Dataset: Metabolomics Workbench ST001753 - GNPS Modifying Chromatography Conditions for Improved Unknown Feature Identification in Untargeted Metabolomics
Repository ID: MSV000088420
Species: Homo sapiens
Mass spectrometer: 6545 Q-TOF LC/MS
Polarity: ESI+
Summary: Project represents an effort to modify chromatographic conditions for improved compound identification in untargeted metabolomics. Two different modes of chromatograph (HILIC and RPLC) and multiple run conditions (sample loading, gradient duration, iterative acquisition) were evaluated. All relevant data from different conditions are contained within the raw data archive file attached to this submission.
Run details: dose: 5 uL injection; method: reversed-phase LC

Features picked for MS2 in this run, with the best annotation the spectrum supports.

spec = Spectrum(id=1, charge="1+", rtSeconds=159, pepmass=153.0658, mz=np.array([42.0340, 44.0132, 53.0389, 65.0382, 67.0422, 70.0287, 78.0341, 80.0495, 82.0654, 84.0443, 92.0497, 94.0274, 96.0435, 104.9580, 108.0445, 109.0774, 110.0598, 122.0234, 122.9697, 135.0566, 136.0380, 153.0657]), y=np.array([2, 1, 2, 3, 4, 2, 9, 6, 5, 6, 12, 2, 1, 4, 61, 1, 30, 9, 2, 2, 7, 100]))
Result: [M+H]+, C7H8N2O2, Cn1cc(C(=N)O)ccc1=O, N1-Methyl-2-pyridone-5-carboxamide [level 2].
Peaks: m/z 42.0340 C2H4N+ (C5H5NO2 lost); m/z 44.0132 CH2NO+ (C6H7NO lost); m/z 53.0389 C4H5+ (C3H4N2O2 lost); m/z 65.0382 C5H5+ (C2H4N2O2 lost); m/z 70.0287 C3H4NO+ (C4H5NO lost); m/z 78.0341 C5H4N+ (C2H5NO2 lost); m/z 80.0495 C5H6N+ (C2H3NO2 lost); m/z 82.0654 C5H8N+ (C2HNO2 lost); m/z 84.0443 C4H6NO+ (C3H3NO lost); m/z 92.0497 C6H6N+ (CH3NO2 lost); m/z 108.0445 C6H6NO+ (CH3NO lost); m/z 110.0598 C6H8NO+ (HNCO lost); m/z 122.0234 C6H4NO2+ (CH5N lost); m/z 153.0657 C7H9N2O2+ (precursor)

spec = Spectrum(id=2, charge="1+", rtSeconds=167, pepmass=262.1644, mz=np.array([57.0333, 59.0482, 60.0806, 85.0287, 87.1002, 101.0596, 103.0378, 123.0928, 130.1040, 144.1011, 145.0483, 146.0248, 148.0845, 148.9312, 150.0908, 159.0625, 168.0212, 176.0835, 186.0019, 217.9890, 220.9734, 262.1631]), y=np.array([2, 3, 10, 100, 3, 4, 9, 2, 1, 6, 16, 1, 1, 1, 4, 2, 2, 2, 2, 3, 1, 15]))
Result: CAR 5:0;O, C12H23NO5, [M+H]+; acylcarnitine by its class-specific fragments. The places of the oxygens and of any double bond are not determined.
Peaks: m/z 60.0806 C3H10N+; m/z 85.0287 C4H5O2+ (C8H19NO3 lost); m/z 101.0596 C5H9O2+ (C7H15NO3 lost); m/z 103.0378 C4H7O3+ (C8H17NO2 lost); m/z 144.1011 C7H14NO2+ (C5H10O3 lost); m/z 145.0483 C6H9O4+ (C6H15NO lost); m/z 262.1631 C12H24NO5+ (precursor)

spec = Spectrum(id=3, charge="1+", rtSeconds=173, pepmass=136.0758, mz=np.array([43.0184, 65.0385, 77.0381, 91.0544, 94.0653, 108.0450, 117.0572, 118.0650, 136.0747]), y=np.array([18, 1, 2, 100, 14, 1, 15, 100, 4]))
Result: Ion formula C8H10NO+; adduct and structure open. Likely class: Organooxygen compounds. Confidence 1.00.
Peaks: m/z 43.0184 C2H3O+ (C6H7N lost); m/z 91.0544 C7H7+ (CH3NO lost); m/z 94.0653 C6H8N+ (C2H2O lost); m/z 117.0572 C8H7N+•; m/z 118.0650 C8H8N+ (H2O lost); m/z 136.0747 C8H10NO+ (precursor)

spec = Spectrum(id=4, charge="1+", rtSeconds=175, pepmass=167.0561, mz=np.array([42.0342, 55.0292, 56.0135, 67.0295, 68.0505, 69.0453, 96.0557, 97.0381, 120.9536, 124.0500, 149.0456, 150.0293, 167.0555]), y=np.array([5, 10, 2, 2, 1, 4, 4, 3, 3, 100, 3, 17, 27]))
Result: C6H7N4O2+; most likely C6H6N4O2 as [M+H]+. No structure assigned. Confidence 1.00.
Peaks: m/z 42.0342 C2H4N+ (C4H3N3O2 lost); m/z 55.0292 C2H3N2+ (C4H4N2O2 lost); m/z 69.0453 C3H5N2+ (C3H2N2O2 lost); m/z 96.0557 C4H6N3+ (C2HNO2 lost); m/z 124.0500 C5H6N3O+ (HNCO lost); m/z 150.0293 C6H4N3O2+ (NH3 lost); m/z 167.0555 C6H7N4O2+ (precursor)
Possible structures for C6H6N4O2 [M+H]+ (probability): 6% 9-Methylxanthine, Cn1cnc2c(=O)[nH]c(=O)[nH]c21; 5% 7-methylxanthine, Cn1cnc2nc(O)nc(O)c21; 4% 5-amino-3-methylimidazo[4,5-d][1,3]oxazin-7-one, Cn1cnc2c(=O)oc(N)nc21; 85% other

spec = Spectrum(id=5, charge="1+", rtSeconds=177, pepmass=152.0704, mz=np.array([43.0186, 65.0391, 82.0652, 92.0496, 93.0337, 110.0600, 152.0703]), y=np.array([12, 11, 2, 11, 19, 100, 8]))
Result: Acetaminophen, CC(=O)Nc1ccc(O)cc1; C8H9NO2, [M+H]+. No standard was run. Confidence 0.92.
Peaks: m/z 43.0186 C2H3O+ (C6H7NO lost); m/z 65.0391 C5H5+ (C3H5NO2 lost); m/z 92.0496 C6H6N+ (C2H4O2 lost); m/z 93.0337 C6H5O+ (C2H5NO lost); m/z 110.0600 C6H8NO+ (C2H2O lost); m/z 152.0703 C8H10NO2+ (precursor)
Possible structures for C8H9NO2 [M+H]+ (probability): 92% Acetaminophen, CC(=O)Nc1ccc(O)cc1; 8% other

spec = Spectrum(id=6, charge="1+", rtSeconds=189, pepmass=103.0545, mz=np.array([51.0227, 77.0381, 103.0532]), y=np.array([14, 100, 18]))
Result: Ion formula C8H7+; adduct and structure open. Confidence 0.99.
Peaks: m/z 51.0227 C4H3+ (C4H4 lost); m/z 77.0381 C6H5+ (C2H2 lost); m/z 103.0532 C8H7+ (precursor)

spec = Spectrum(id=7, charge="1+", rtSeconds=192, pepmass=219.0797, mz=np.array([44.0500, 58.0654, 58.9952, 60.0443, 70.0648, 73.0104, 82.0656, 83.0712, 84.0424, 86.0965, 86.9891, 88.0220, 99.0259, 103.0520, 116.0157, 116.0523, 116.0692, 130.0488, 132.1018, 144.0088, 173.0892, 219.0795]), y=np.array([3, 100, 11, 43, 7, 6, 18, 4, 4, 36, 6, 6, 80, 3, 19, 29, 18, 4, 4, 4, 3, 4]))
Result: C8H15N2O3S+; most likely C8H14N2O3S as [M+H]+. No structure assigned. Confidence 0.94.
Peaks: m/z 58.0654 C3H8N+ (C5H7NO3S lost); m/z 58.9952 C2H3S+ (C6H12N2O3 lost); m/z 60.0443 C2H6NO+ (C6H9NO2S lost); m/z 70.0648 C4H8N+ (C4H7NO3S lost); m/z 73.0104 C3H5S+ (C5H10N2O3 lost); m/z 82.0656 C5H8N+ (C3H7NO3S lost); m/z 86.0965 C5H12N+ (C3H3NO3S lost); m/z 86.9891 C3H3OS+ (C5H12N2O2 lost); m/z 88.0220 C3H6NS+ (C5H9NO3 lost); m/z 99.0259 C5H7S+ (C3H8N2O3 lost); m/z 116.0157 C4H6NOS+ (C4H9NO2 lost); m/z 116.0523 C5H10NS+ (C3H5NO3 lost); m/z 130.0488 C5H8NO3+ (C3H7NS lost); m/z 132.1018 C6H14NO2+ (C2HNOS lost); m/z 219.0795 C8H15N2O3S+ (precursor)
Possible structures for C8H14N2O3S [M+H]+ (probability): 18% CC1(C)NC(C(=O)NCC(=O)O)CS1 (in silico); 4% CCC1NC(C(=O)NCC(=O)O)CS1 (in silico); 78% other

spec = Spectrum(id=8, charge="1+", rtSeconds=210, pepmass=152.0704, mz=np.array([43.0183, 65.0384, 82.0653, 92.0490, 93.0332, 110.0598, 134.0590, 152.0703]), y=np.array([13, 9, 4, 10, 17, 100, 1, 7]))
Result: Acetaminophen, CC(=O)Nc1ccc(O)cc1; C8H9NO2, [M+H]+. No standard was run. Confidence 0.92.
Peaks: m/z 43.0183 C2H3O+ (C6H7NO lost); m/z 65.0384 C5H5+ (C3H5NO2 lost); m/z 92.0490 C6H6N+ (C2H4O2 lost); m/z 93.0332 C6H5O+ (C2H5NO lost); m/z 110.0598 C6H8NO+ (C2H2O lost); m/z 152.0703 C8H10NO2+ (precursor)
Possible structures for C8H9NO2 [M+H]+ (probability): 92% Acetaminophen, CC(=O)Nc1ccc(O)cc1; 8% other

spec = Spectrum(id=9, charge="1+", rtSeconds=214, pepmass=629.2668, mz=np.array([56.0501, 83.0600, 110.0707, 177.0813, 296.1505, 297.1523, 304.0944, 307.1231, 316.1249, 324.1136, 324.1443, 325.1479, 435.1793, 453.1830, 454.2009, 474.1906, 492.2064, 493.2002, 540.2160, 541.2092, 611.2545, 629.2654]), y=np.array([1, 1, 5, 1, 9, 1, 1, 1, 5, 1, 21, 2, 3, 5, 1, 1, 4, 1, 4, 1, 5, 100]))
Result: C28H37N8O9+; most likely C28H36N8O9 as [M+H]+. No structure assigned. Likely class: Polypeptides. Confidence 0.96.
Peaks: m/z 56.0501 C3H6N+; m/z 83.0600 C4H7N2+; m/z 110.0707 C5H8N3+; m/z 296.1505 C16H18N5O+; m/z 304.0944 C15H10N7O+; m/z 316.1249 C11H18N5O6+; m/z 453.1830 C17H25N8O7+ (C11H12O2 lost); m/z 611.2545 C28H35N8O8+ (H2O lost); m/z 629.2654 C28H37N8O9+ (precursor)
Possible structures for C28H36N8O9 [M+H]+ (probability): 22% CC(NC(=O)C(CO)NC(=O)C(CCC(=O)O)NC(=O)C(Cc1c[nH]c2ccccc12)NC(=O)C(N)Cc1cnc[nH]1)C(=O)O (in silico); 78% other

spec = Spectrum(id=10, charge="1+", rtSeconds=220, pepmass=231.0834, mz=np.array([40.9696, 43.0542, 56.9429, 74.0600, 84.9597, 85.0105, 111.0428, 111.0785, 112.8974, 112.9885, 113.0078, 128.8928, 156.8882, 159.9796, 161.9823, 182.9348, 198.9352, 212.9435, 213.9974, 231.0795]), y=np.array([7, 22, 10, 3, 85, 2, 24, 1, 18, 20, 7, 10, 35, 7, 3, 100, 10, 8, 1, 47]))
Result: No annotation.

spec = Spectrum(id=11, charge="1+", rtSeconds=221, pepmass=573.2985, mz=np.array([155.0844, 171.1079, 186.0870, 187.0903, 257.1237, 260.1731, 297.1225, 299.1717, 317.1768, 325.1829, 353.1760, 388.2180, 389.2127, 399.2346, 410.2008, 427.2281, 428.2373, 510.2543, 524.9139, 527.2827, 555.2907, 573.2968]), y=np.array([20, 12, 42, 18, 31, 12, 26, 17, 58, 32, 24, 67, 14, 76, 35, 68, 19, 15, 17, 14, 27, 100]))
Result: Not annotated.

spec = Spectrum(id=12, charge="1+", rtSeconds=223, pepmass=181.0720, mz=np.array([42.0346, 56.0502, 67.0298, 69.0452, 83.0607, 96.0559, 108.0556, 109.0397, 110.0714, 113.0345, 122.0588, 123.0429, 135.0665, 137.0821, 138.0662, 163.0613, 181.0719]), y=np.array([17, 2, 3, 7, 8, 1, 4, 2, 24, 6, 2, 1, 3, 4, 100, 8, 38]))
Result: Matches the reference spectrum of Theobromine. Formula C7H8N4O2, ion [M+H]+, structure Cn1cnc2c1c(=O)[nH]c(=O)n2C.
Peaks: m/z 67.0298 C3H3N2+ (C4H6N2O2 lost); m/z 69.0452 C3H5N2+ (C4H4N2O2 lost); m/z 83.0607 C4H7N2+ (C3H2N2O2 lost); m/z 108.0556 C5H6N3+ (C2H3NO2 lost); m/z 109.0397 C5H5N2O+ (C2H4N2O lost); m/z 110.0714 C5H8N3+ (C2HNO2 lost); m/z 113.0345 C4H5N2O2+ (C3H4N2 lost); m/z 135.0665 C6H7N4+ (CH2O2 lost); m/z 137.0821 C6H9N4+ (CO2 lost); m/z 138.0662 C6H8N3O+ (HNCO lost); m/z 163.0613 C7H7N4O+ (H2O lost); m/z 181.0719 C7H9N4O2+ (precursor)

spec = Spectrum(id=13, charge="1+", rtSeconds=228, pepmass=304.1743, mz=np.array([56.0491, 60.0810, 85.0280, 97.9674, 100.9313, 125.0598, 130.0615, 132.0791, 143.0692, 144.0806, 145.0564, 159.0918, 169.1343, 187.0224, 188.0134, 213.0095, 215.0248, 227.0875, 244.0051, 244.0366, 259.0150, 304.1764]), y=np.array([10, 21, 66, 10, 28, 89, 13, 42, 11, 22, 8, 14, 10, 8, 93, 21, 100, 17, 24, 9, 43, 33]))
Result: acylcarnitine; CAR 7:1;O2; C14H25NO6; [M+H]+.
Peaks: m/z 56.0491 C3H6N+; m/z 60.0810 C3H10N+; m/z 85.0280 C4H5O2+; m/z 125.0598 C7H9O2+ (C7H17NO4 lost); m/z 143.0692 C7H11O3+ (C7H15NO3 lost); m/z 144.0806 C10H10N+ (C4H16O6 lost); m/z 304.1764 C14H26NO6+ (precursor)

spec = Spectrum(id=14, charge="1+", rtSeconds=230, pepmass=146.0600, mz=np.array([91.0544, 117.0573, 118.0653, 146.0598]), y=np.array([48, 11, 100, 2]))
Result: Ion formula C9H8NO+; adduct and structure open. May be an in-source fragment. Confidence 1.00.
Peaks: m/z 91.0544 C7H7+ (C2HNO lost); m/z 117.0573 C8H7N+•; m/z 118.0653 C8H8N+ (CO lost); m/z 146.0598 C9H8NO+ (precursor)

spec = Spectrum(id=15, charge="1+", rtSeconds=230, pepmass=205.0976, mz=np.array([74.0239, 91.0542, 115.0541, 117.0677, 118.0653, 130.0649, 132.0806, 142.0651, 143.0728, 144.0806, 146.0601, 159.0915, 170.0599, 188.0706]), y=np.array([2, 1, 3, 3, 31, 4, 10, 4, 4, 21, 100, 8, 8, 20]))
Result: [M+H]+, C11H12N2O2, C(N)(Cc1c[nH]c2ccccc12)C(=O)O, Tryptophan [level 2]. (Organoheterocyclic compounds > Indoles and derivatives).
Peaks: m/z 74.0239 C2H4NO2+ (C9H9N lost); m/z 91.0542 C7H7+ (C4H6N2O2 lost); m/z 115.0541 C9H7+ (C2H6N2O2 lost); m/z 118.0653 C8H8N+ (C3H5NO2 lost); m/z 130.0649 C9H8N+ indolylmethyl (quinolinium); m/z 132.0806 C9H10N+ (C2H3NO2 lost); m/z 142.0651 C10H8N+ (CH5NO2 lost); m/z 144.0806 C10H10N+ (CH3NO2 lost); m/z 146.0601 C9H8NO+ (C2H5NO lost); m/z 159.0915 C10H11N2+ tryptophan immonium; m/z 170.0599 C11H8NO+ (H2O + NH3 lost); m/z 188.0706 C11H10NO2+ (NH3 lost)

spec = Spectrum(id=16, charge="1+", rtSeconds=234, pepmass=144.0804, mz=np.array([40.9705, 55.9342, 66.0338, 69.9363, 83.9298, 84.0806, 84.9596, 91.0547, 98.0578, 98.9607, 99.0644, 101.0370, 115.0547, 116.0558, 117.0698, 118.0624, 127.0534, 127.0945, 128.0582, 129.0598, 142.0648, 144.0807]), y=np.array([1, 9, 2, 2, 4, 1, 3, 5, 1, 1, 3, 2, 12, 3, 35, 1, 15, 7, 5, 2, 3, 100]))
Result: Ion formula C10H10N+; adduct and structure open. May be an in-source fragment. Confidence 0.92.
Peaks: m/z 66.0338 C4H4N+ (C6H6 lost); m/z 91.0547 C7H7+ (C3H3N lost); m/z 115.0547 C9H7+ (CH3N lost); m/z 117.0698 C9H9+ (HCN lost); m/z 127.0534 C10H7+ (NH3 lost); m/z 144.0807 C10H10N+ (precursor)

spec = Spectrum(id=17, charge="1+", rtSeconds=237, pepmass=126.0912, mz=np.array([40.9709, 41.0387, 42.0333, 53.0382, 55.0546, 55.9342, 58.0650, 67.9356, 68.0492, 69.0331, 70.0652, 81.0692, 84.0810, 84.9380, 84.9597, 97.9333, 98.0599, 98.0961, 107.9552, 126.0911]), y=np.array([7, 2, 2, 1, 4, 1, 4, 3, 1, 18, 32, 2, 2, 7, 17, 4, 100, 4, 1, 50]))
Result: Ion formula C7H12NO+; adduct and structure open. Confidence 1.00.
Peaks: m/z 69.0331 C4H5O+ (C3H7N lost); m/z 70.0652 C4H8N+ (C3H4O lost); m/z 98.0599 C5H8NO+ (C2H4 lost); m/z 126.0911 C7H12NO+ (precursor)
Possible structures (probability): 18% 1-(3-hydroxypropyl)pyrrolidin-2-one, O=C1CCCN1CCCO as [M+H-H2O]+; 3% 1-prop-2-enylpyrrolidin-2-one, C=CCN1CCCC1=O as [M+H]+; 79% other

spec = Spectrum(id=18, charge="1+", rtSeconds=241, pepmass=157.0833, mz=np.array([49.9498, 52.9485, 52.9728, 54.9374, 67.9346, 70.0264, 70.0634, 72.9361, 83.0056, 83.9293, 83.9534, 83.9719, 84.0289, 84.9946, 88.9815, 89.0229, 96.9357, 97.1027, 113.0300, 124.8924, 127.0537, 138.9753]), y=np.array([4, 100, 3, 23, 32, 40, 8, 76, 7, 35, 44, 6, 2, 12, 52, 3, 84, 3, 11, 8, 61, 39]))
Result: Not annotated.

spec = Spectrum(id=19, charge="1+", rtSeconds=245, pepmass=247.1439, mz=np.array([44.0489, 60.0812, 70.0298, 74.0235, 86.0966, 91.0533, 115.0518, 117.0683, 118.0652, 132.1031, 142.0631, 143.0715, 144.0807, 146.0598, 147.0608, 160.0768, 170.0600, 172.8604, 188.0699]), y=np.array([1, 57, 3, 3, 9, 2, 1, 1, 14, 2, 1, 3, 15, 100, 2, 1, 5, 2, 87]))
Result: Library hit: Hypaphorine; C14H18N2O2; [M+H]+; c1cccc2[nH]cc(CC(C(=O)[O-])[N+](C)(C)C)c12.
Peaks: m/z 60.0812 C3H10N+ protonated trimethylamine; m/z 118.0652 C8H8N+ (C6H11NO2 lost); m/z 144.0807 C10H10N+ (C4H9NO2 lost); m/z 146.0598 C9H8NO+ (C5H11NO lost); m/z 170.0600 C11H8NO+ (C3H11NO lost); m/z 188.0699 C11H10NO2+ (C3H9N lost)

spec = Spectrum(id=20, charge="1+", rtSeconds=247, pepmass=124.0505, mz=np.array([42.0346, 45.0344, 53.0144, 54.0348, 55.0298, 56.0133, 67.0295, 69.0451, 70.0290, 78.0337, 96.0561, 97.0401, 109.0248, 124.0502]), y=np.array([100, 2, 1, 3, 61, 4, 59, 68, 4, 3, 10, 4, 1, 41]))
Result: C5H6N3O+; most likely C5H5N3O as [M+H]+. No structure assigned. Confidence 0.99.
Peaks: m/z 42.0346 C2H4N+ (C3H2N2O lost); m/z 55.0298 C2H3N2+ (C3H3NO lost); m/z 67.0295 C3H3N2+ (C2H3NO lost); m/z 69.0451 C3H5N2+ (C2HNO lost); m/z 96.0561 C4H6N3+ (CO lost); m/z 124.0502 C5H6N3O+ (precursor)

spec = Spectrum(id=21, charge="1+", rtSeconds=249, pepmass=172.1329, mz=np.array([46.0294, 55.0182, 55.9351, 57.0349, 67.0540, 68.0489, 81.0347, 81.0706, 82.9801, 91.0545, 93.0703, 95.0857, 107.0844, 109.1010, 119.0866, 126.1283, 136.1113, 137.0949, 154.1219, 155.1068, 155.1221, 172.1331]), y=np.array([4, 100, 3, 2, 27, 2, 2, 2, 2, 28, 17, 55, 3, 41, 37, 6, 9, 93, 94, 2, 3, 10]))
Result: Neutral formula C9H17NO2 ([M+H]+); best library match gabapentin, SMILES NCC1(CC(=O)O)CCCCC1.
Peaks: m/z 55.0182 C3H3O+ (C6H15NO lost); m/z 67.0540 C5H7+ (C4H11NO2 lost); m/z 81.0706 C6H9+ (C3H9NO2 lost); m/z 91.0545 C7H7+ (C2H11NO2 lost); m/z 93.0703 C7H9+ (C2H9NO2 lost); m/z 95.0857 C7H11+ (C2H7NO2 lost); m/z 109.1010 C8H13+ (CH5NO2 lost); m/z 126.1283 C8H16N+ (CH2O2 lost); m/z 136.1113 C9H14N+ (2 H2O lost); m/z 137.0949 C9H13O+ (H2O + NH3 lost); m/z 154.1219 C9H16NO+ (H2O lost); m/z 155.1068 C9H15O2+ (NH3 lost); m/z 172.1331 C9H18NO2+ (precursor)

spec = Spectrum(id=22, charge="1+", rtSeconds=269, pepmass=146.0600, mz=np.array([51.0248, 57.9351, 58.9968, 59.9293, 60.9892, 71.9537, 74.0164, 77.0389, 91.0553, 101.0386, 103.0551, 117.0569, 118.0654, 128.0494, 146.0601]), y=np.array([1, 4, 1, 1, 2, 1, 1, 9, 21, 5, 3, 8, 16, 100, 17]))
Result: Ion formula C9H8NO+; adduct and structure open. Likely class: Isoquinolines and derivatives. Confidence 1.00.
Peaks: m/z 77.0389 C6H5+ (C3H3NO lost); m/z 101.0386 C8H5+ (CH3NO lost); m/z 118.0654 C8H8N+ (CO lost); m/z 128.0494 C9H6N+ (H2O lost); m/z 146.0601 C9H8NO+ (precursor)

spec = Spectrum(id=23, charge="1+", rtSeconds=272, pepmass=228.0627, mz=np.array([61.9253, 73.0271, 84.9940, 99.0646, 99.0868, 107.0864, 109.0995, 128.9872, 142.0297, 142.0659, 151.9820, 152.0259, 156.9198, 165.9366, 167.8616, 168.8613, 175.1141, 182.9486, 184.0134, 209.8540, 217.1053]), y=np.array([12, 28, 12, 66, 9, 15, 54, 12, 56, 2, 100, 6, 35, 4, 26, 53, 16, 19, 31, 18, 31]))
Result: Unknown.

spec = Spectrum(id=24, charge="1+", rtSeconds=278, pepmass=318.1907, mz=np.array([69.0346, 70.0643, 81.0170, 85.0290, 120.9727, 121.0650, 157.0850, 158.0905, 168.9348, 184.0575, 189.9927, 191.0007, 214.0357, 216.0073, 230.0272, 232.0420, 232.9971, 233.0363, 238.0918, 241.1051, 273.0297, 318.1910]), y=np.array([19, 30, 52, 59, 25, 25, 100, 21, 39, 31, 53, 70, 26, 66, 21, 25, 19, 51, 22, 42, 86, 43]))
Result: acylcarnitine; CAR 8:1;O2; C15H27NO6; [M+H]+. Only the carbons, unsaturation and extra oxygens of the chain are known.
Peaks: m/z 70.0643 C4H8N+; m/z 85.0290 C4H5O2+; m/z 121.0650 C8H9O+ (C7H19NO5 lost); m/z 157.0850 C8H13O3+ (C7H15NO3 lost); m/z 318.1910 C15H28NO6+ (precursor)

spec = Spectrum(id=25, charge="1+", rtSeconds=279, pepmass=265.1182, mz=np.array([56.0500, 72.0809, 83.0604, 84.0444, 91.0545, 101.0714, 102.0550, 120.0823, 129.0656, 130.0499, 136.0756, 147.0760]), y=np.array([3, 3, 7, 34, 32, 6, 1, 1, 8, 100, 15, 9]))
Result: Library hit: Phenylacetylglutamine; C13H16N2O4; [M+H]+; NC(=O)CCC(NC(=O)Cc1ccccc1)C(=O)O.
Peaks: m/z 83.0604 C4H7N2+ (C9H10O4 lost); m/z 84.0444 C4H6NO+ (C9H11NO3 lost); m/z 91.0545 C7H7+ benzyl/tropylium; m/z 101.0714 C4H9N2O+ (C9H8O3 lost); m/z 102.0550 C4H8NO2+ (C9H9NO2 lost); m/z 129.0656 C5H9N2O2+ (C8H8O2 lost); m/z 130.0499 C5H8NO3+ (C8H9NO lost); m/z 136.0756 C8H10NO+ (C5H7NO3 lost); m/z 147.0760 C5H11N2O3+ (C8H6O lost)
